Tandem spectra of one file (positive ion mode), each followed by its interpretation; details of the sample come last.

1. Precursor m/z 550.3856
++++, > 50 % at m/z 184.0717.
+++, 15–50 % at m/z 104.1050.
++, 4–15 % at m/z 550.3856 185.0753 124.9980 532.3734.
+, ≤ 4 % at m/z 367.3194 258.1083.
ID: Lipid: LPC 20:1 (C28H56NO7P, [M+H]+). Double-bond position and branching are not determined. Elutes at 7.5 min.

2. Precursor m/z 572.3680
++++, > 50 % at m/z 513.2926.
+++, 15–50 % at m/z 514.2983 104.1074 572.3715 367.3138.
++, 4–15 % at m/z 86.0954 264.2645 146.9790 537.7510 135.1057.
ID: Ion C28H56NNaO7P+, likely [M+Na]+ of C28H56NO7P; structure open. Confidence 0.94. Elutes at 7.5 min.

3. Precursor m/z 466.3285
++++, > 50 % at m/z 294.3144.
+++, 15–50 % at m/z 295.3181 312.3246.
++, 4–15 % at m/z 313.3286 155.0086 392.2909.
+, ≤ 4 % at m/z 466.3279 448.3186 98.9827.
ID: Ion formula C23H49NO6P+; adduct and structure open. Confidence 1.00. Elutes at 7.5 min.

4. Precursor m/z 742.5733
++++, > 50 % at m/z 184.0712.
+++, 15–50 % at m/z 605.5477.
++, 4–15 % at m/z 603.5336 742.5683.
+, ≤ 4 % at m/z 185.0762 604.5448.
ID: Lipid: PC O-34:3 (C42H80NO7P, [M+H]+). Only the total of carbons and double bonds is known. Elutes at 7.6 min.

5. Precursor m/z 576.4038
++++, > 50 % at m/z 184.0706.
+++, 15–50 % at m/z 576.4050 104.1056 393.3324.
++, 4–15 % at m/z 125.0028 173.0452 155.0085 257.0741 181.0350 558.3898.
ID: lysophosphatidylcholine; LPC 22:2; C30H58NO7P; [M+H]+. Elutes at 7.7 min.

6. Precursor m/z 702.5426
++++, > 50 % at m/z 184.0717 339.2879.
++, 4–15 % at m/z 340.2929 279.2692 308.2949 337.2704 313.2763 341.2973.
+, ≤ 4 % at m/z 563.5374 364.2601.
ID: Ion formula C39H77NO7P+; adduct and structure open. Confidence 1.00. Elutes at 7.7 min.

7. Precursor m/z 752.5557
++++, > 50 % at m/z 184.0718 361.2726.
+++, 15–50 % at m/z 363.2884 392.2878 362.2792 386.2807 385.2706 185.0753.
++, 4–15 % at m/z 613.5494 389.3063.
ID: Ion formula C43H79NO7P+; adduct and structure open. Class: Glycerophospholipids. Confidence 0.99. Elutes at 8.0 min.

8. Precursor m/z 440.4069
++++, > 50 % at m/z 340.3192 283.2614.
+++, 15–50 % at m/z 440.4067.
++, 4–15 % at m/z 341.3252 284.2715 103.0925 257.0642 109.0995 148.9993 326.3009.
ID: Ion C27H54NO3+, likely [M+H]+ of C27H53NO3; structure open. Confidence 0.90. Elutes at 8.0 min.
Possible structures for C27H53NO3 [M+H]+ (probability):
  CCCCCCCCCCCCCCCC(=O)OCCN1C(C)(C)CC(O)CC1(C)C (in silico) 0.21
  none of these 0.79

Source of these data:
Species: Homo sapiens
Mass spectrometer: maXis
Study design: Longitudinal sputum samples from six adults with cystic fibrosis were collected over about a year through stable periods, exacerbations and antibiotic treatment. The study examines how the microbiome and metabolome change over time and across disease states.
Clinical group: cystic fibrosis
Material: sputum
Extract: ethyl acetate and methanol
Method: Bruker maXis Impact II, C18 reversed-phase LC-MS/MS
Data set: Longitudinal CF Sputum Samples
Keywords: Cystic Fibrosis
